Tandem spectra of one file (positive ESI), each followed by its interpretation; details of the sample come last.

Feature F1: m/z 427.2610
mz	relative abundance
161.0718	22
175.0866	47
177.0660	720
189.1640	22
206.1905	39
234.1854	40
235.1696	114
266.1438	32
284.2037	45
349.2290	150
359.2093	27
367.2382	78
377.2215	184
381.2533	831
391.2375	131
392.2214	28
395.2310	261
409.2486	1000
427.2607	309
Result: Unknown. RT 45.8 min.

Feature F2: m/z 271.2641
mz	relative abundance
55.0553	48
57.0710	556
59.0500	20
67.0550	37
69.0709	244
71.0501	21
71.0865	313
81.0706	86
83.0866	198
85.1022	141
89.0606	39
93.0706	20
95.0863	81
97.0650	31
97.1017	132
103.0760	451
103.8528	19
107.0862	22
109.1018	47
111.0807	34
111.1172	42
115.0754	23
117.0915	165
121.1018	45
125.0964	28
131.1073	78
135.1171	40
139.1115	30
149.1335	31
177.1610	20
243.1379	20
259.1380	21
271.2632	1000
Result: Ion C17H35O2+, likely [M+H]+ of C17H34O2; structure open. Class: Fatty Acyls. (p = 0.99). RT 45.9 min.
Assigned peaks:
271.2632 C17H35O2+ precursor
149.1335 C11H17+
135.1171 C10H15+
131.1073 C7H15O2+
125.0964 C8H13O+
121.1018 C9H13+
117.0915 C6H13O2+
115.0754 C6H11O2+
111.1172 C8H15+
111.0807 C7H11O+
109.1018 C8H13+
103.0760 C5H11O2+
97.1017 C7H13+
97.0650 C6H9O+
95.0863 C7H11+
85.1022 C6H13+
83.0866 C6H11+
81.0706 C6H9+
71.0865 C5H11+
69.0709 C5H9+
67.0550 C5H7+
57.0710 C4H9+
55.0553 C4H7+
Structure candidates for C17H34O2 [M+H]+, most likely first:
Methyl hexadecanoate, CCCCCCCCCCCCCCCC(=O)OC 0.38
none of these 0.62

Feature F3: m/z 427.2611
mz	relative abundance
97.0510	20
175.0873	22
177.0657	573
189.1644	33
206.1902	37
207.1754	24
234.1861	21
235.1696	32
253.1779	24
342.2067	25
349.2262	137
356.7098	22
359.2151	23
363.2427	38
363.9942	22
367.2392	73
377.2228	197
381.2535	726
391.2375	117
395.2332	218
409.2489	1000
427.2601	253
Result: Not annotated. RT 45.9 min.

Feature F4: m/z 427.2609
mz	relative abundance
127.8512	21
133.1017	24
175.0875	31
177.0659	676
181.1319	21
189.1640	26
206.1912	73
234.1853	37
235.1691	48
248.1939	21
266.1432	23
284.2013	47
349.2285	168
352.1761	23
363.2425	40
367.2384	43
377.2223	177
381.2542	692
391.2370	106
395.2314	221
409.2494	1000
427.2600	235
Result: No confident match or formula. RT 45.9 min.

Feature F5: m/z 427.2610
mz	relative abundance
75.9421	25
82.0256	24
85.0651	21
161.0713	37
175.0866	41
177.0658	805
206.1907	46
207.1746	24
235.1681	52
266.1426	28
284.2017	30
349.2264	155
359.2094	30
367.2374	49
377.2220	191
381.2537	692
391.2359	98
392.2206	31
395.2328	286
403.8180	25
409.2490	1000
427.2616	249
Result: No annotation. RT 45.9 min.

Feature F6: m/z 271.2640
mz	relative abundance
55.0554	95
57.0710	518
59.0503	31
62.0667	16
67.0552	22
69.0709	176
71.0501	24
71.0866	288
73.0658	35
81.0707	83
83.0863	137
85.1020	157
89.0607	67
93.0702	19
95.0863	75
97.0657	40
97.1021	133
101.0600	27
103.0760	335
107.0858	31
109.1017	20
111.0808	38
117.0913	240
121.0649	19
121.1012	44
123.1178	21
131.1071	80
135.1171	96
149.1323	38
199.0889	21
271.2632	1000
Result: Ion C17H35O2+, likely [M+H]+ of C17H34O2; structure open. Class: Fatty Acyls. (p = 0.99). RT 46.0 min.
Assigned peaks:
271.2632 C17H35O2+ precursor
135.1171 C10H15+
131.1071 C7H15O2+
123.1178 C9H15+
121.1012 C9H13+
117.0913 C6H13O2+
111.0808 C7H11O+
107.0858 C8H11+
103.0760 C5H11O2+
101.0600 C5H9O2+
97.1021 C7H13+
97.0657 C6H9O+
95.0863 C7H11+
85.1020 C6H13+
83.0863 C6H11+
81.0707 C6H9+
73.0658 C4H9O+
71.0866 C5H11+
71.0501 C4H7O+
69.0709 C5H9+
67.0552 C5H7+
59.0503 C3H7O+
57.0710 C4H9+
55.0554 C4H7+
Structure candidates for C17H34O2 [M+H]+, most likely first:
Methyl hexadecanoate, CCCCCCCCCCCCCCCC(=O)OC 0.38
none of these 0.62

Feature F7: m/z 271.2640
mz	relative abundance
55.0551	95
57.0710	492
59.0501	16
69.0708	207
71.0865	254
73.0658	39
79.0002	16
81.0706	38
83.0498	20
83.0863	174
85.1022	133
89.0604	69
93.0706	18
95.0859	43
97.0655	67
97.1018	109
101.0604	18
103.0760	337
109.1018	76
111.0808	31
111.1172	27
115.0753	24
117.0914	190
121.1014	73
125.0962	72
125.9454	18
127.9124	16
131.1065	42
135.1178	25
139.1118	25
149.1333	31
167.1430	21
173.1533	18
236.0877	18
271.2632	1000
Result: Ion C17H35O2+, likely [M+H]+ of C17H34O2; structure open. Class: Fatty Acyls. (p = 0.98). RT 46.0 min.
Assigned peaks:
271.2632 C17H35O2+ precursor
149.1333 C11H17+
139.1118 C9H15O+
135.1178 C10H15+
131.1065 C7H15O2+
125.0962 C8H13O+
121.1014 C9H13+
117.0914 C6H13O2+
115.0753 C6H11O2+
111.1172 C8H15+
111.0808 C7H11O+
109.1018 C8H13+
103.0760 C5H11O2+
97.1018 C7H13+
97.0655 C6H9O+
95.0859 C7H11+
85.1022 C6H13+
83.0863 C6H11+
83.0498 C5H7O+
81.0706 C6H9+
73.0658 C4H9O+
71.0865 C5H11+
69.0708 C5H9+
57.0710 C4H9+
55.0551 C4H7+
Structure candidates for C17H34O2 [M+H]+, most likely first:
Methyl hexadecanoate, CCCCCCCCCCCCCCCC(=O)OC 0.38
none of these 0.62

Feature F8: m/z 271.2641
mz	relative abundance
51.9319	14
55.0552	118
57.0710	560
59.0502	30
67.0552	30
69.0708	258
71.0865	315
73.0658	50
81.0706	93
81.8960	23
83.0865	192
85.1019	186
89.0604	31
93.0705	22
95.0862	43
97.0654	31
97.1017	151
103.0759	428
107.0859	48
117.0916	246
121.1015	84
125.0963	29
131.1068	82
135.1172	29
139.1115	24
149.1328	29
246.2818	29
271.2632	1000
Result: Ion C17H35O2+, likely [M+H]+ of C17H34O2; structure open. Class: Fatty Acyls. (p = 0.98). RT 46.0 min.
Assigned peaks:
271.2632 C17H35O2+ precursor
149.1328 C11H17+
135.1172 C10H15+
131.1068 C7H15O2+
125.0963 C8H13O+
121.1015 C9H13+
117.0916 C6H13O2+
107.0859 C8H11+
103.0759 C5H11O2+
97.1017 C7H13+
97.0654 C6H9O+
95.0862 C7H11+
85.1019 C6H13+
83.0865 C6H11+
81.0706 C6H9+
73.0658 C4H9O+
71.0865 C5H11+
69.0708 C5H9+
67.0552 C5H7+
59.0502 C3H7O+
57.0710 C4H9+
55.0552 C4H7+
Structure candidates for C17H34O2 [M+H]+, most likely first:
Methyl hexadecanoate, CCCCCCCCCCCCCCCC(=O)OC 0.38
none of these 0.62

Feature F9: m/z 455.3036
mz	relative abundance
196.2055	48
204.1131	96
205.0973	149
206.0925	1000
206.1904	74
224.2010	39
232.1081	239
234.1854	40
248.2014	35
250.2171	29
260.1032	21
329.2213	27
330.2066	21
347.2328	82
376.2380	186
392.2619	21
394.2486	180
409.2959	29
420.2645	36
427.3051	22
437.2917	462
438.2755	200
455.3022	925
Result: Unknown. RT 46.1 min.

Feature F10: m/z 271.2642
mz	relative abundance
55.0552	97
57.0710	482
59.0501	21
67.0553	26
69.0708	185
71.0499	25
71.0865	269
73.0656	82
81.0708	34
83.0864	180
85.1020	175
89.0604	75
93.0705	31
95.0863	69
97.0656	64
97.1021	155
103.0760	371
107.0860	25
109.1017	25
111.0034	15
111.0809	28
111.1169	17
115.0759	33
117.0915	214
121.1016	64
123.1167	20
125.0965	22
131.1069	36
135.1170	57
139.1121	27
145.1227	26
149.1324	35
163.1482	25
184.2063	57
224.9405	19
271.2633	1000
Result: Ion C17H35O2+, likely [M+H]+ of C17H34O2; structure open. Class: Fatty Acyls. (p = 0.99). RT 46.1 min.
Assigned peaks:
271.2633 C17H35O2+ precursor
149.1324 C11H17+
145.1227 C8H17O2+
139.1121 C9H15O+
135.1170 C10H15+
131.1069 C7H15O2+
125.0965 C8H13O+
123.1167 C9H15+
121.1016 C9H13+
117.0915 C6H13O2+
115.0759 C6H11O2+
111.0809 C7H11O+
109.1017 C8H13+
107.0860 C8H11+
103.0760 C5H11O2+
97.1021 C7H13+
97.0656 C6H9O+
95.0863 C7H11+
93.0705 C7H9+
85.1020 C6H13+
83.0864 C6H11+
81.0708 C6H9+
73.0656 C4H9O+
71.0865 C5H11+
71.0499 C4H7O+
69.0708 C5H9+
67.0553 C5H7+
59.0501 C3H7O+
57.0710 C4H9+
55.0552 C4H7+
Structure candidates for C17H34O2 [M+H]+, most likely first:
Methyl hexadecanoate, CCCCCCCCCCCCCCCC(=O)OC 0.38
none of these 0.62

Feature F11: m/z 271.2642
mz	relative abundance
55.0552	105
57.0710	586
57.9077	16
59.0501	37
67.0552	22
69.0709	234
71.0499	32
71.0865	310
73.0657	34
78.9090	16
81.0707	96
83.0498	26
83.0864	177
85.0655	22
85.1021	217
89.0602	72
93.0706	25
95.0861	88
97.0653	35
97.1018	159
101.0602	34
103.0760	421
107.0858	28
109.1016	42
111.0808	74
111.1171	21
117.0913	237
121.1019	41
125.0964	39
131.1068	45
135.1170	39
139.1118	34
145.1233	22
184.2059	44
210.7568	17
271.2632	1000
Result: Ion C17H35O2+, likely [M+H]+ of C17H34O2; structure open. Class: Fatty Acyls. (p = 0.99). RT 46.1 min.
Assigned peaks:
271.2632 C17H35O2+ precursor
139.1118 C9H15O+
135.1170 C10H15+
131.1068 C7H15O2+
125.0964 C8H13O+
121.1019 C9H13+
117.0913 C6H13O2+
111.0808 C7H11O+
109.1016 C8H13+
107.0858 C8H11+
103.0760 C5H11O2+
101.0602 C5H9O2+
97.1018 C7H13+
97.0653 C6H9O+
95.0861 C7H11+
93.0706 C7H9+
85.1021 C6H13+
83.0864 C6H11+
83.0498 C5H7O+
81.0707 C6H9+
73.0657 C4H9O+
71.0865 C5H11+
71.0499 C4H7O+
69.0709 C5H9+
59.0501 C3H7O+
57.0710 C4H9+
55.0552 C4H7+
Structure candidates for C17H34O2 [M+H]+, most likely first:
Methyl hexadecanoate, CCCCCCCCCCCCCCCC(=O)OC 0.38
none of these 0.62

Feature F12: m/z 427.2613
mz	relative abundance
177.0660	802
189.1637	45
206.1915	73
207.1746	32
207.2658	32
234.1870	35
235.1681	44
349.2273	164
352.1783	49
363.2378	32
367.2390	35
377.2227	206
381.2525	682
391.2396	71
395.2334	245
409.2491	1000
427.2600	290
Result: No annotation. RT 46.1 min.

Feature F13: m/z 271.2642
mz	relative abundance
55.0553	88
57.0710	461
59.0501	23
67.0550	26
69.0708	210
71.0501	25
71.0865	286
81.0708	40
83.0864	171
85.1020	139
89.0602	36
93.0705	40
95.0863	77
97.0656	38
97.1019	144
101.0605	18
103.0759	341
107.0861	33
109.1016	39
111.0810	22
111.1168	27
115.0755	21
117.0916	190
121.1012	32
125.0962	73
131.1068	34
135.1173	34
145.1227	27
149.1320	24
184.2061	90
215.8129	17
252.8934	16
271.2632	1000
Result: Ion C17H35O2+, likely [M+H]+ of C17H34O2; structure open. Class: Fatty Acyls. (p = 0.99). RT 46.1 min.
Assigned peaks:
271.2632 C17H35O2+ precursor
145.1227 C8H17O2+
135.1173 C10H15+
131.1068 C7H15O2+
125.0962 C8H13O+
121.1012 C9H13+
117.0916 C6H13O2+
115.0755 C6H11O2+
111.1168 C8H15+
111.0810 C7H11O+
109.1016 C8H13+
107.0861 C8H11+
103.0759 C5H11O2+
97.1019 C7H13+
97.0656 C6H9O+
95.0863 C7H11+
93.0705 C7H9+
85.1020 C6H13+
83.0864 C6H11+
81.0708 C6H9+
71.0865 C5H11+
71.0501 C4H7O+
69.0708 C5H9+
67.0550 C5H7+
59.0501 C3H7O+
57.0710 C4H9+
55.0553 C4H7+
Structure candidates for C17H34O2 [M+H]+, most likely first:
Methyl hexadecanoate, CCCCCCCCCCCCCCCC(=O)OC 0.38
none of these 0.62

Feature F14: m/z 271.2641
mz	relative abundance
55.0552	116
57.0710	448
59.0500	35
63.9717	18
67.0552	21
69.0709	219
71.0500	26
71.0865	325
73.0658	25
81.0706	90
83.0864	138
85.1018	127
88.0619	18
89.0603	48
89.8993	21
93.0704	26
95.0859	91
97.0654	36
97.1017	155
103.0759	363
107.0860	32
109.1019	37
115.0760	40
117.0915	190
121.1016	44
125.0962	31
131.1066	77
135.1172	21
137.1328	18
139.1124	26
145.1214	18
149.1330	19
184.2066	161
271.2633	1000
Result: Ion C17H35O2+, likely [M+H]+ of C17H34O2; structure open. Class: Fatty Acyls. (p = 0.98). RT 46.2 min.
Assigned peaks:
271.2633 C17H35O2+ precursor
149.1330 C11H17+
139.1124 C9H15O+
137.1328 C10H17+
135.1172 C10H15+
131.1066 C7H15O2+
125.0962 C8H13O+
121.1016 C9H13+
117.0915 C6H13O2+
115.0760 C6H11O2+
109.1019 C8H13+
107.0860 C8H11+
103.0759 C5H11O2+
97.1017 C7H13+
97.0654 C6H9O+
95.0859 C7H11+
93.0704 C7H9+
85.1018 C6H13+
83.0864 C6H11+
81.0706 C6H9+
73.0658 C4H9O+
71.0865 C5H11+
71.0500 C4H7O+
69.0709 C5H9+
67.0552 C5H7+
59.0500 C3H7O+
57.0710 C4H9+
55.0552 C4H7+
Structure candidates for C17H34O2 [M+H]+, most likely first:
Methyl hexadecanoate, CCCCCCCCCCCCCCCC(=O)OC 0.38
none of these 0.62

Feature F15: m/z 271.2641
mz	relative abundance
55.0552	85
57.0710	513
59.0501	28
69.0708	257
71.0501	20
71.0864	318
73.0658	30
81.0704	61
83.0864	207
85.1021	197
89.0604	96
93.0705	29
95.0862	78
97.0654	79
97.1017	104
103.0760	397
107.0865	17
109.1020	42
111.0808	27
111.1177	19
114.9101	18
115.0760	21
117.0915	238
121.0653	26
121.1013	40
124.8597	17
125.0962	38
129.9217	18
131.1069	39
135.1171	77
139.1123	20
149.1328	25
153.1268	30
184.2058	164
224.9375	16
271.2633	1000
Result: Ion C17H35O2+, likely [M+H]+ of C17H34O2; structure open. Class: Fatty Acyls. (p = 0.98). RT 46.2 min.
Assigned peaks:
271.2633 C17H35O2+ precursor
149.1328 C11H17+
135.1171 C10H15+
131.1069 C7H15O2+
125.0962 C8H13O+
121.1013 C9H13+
117.0915 C6H13O2+
115.0760 C6H11O2+
111.0808 C7H11O+
109.1020 C8H13+
103.0760 C5H11O2+
97.1017 C7H13+
97.0654 C6H9O+
95.0862 C7H11+
93.0705 C7H9+
85.1021 C6H13+
83.0864 C6H11+
81.0704 C6H9+
73.0658 C4H9O+
71.0864 C5H11+
69.0708 C5H9+
59.0501 C3H7O+
57.0710 C4H9+
55.0552 C4H7+
Structure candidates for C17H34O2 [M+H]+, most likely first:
Methyl hexadecanoate, CCCCCCCCCCCCCCCC(=O)OC 0.38
none of these 0.62

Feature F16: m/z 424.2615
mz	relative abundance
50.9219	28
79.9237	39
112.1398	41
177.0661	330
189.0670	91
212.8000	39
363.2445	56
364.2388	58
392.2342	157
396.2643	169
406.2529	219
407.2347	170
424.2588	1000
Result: No confident match or formula. RT 46.2 min.

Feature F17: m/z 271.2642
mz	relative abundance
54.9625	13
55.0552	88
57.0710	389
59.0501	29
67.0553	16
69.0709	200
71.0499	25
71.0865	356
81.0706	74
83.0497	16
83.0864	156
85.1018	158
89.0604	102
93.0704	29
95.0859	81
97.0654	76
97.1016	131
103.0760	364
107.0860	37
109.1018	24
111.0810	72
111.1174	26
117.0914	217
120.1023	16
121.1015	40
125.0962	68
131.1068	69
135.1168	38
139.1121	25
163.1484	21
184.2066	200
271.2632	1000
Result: Ion C17H35O2+, likely [M+H]+ of C17H34O2; structure open. Class: Fatty Acyls. (p = 0.98). RT 46.2 min.
Assigned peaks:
271.2632 C17H35O2+ precursor
139.1121 C9H15O+
135.1168 C10H15+
131.1068 C7H15O2+
125.0962 C8H13O+
121.1015 C9H13+
117.0914 C6H13O2+
111.1174 C8H15+
111.0810 C7H11O+
109.1018 C8H13+
107.0860 C8H11+
103.0760 C5H11O2+
97.1016 C7H13+
97.0654 C6H9O+
95.0859 C7H11+
93.0704 C7H9+
85.1018 C6H13+
83.0864 C6H11+
83.0497 C5H7O+
81.0706 C6H9+
71.0865 C5H11+
71.0499 C4H7O+
69.0709 C5H9+
67.0553 C5H7+
59.0501 C3H7O+
57.0710 C4H9+
55.0552 C4H7+
Structure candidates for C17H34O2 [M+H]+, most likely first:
Methyl hexadecanoate, CCCCCCCCCCCCCCCC(=O)OC 0.38
none of these 0.62

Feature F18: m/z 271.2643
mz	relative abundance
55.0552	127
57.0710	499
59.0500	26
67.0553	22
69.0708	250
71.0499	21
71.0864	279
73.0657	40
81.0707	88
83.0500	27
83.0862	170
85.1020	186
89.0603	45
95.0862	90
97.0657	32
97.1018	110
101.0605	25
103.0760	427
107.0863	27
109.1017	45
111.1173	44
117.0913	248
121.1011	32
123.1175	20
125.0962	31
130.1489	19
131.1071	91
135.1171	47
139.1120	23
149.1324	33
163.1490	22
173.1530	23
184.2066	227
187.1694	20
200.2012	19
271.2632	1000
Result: Ion C17H35O2+, likely [M+H]+ of C17H34O2; structure open. Class: Fatty Acyls. (p = 0.98). RT 46.3 min.
Assigned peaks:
271.2632 C17H35O2+ precursor
187.1694 C11H23O2+ (C6H12 lost)
149.1324 C11H17+
139.1120 C9H15O+
135.1171 C10H15+
131.1071 C7H15O2+
125.0962 C8H13O+
123.1175 C9H15+
121.1011 C9H13+
117.0913 C6H13O2+
111.1173 C8H15+
109.1017 C8H13+
107.0863 C8H11+
103.0760 C5H11O2+
101.0605 C5H9O2+
97.1018 C7H13+
97.0657 C6H9O+
95.0862 C7H11+
85.1020 C6H13+
83.0862 C6H11+
83.0500 C5H7O+
81.0707 C6H9+
73.0657 C4H9O+
71.0864 C5H11+
71.0499 C4H7O+
69.0708 C5H9+
67.0553 C5H7+
59.0500 C3H7O+
57.0710 C4H9+
55.0552 C4H7+
Structure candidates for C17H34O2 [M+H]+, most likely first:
Methyl hexadecanoate, CCCCCCCCCCCCCCCC(=O)OC 0.38
none of these 0.62

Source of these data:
Organism: Streptomyces coelicolor
MS platform: Diones UltiMate 3000
Preparation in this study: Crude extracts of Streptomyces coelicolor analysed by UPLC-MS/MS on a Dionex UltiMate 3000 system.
Dataset: Streptomyces data August 2019
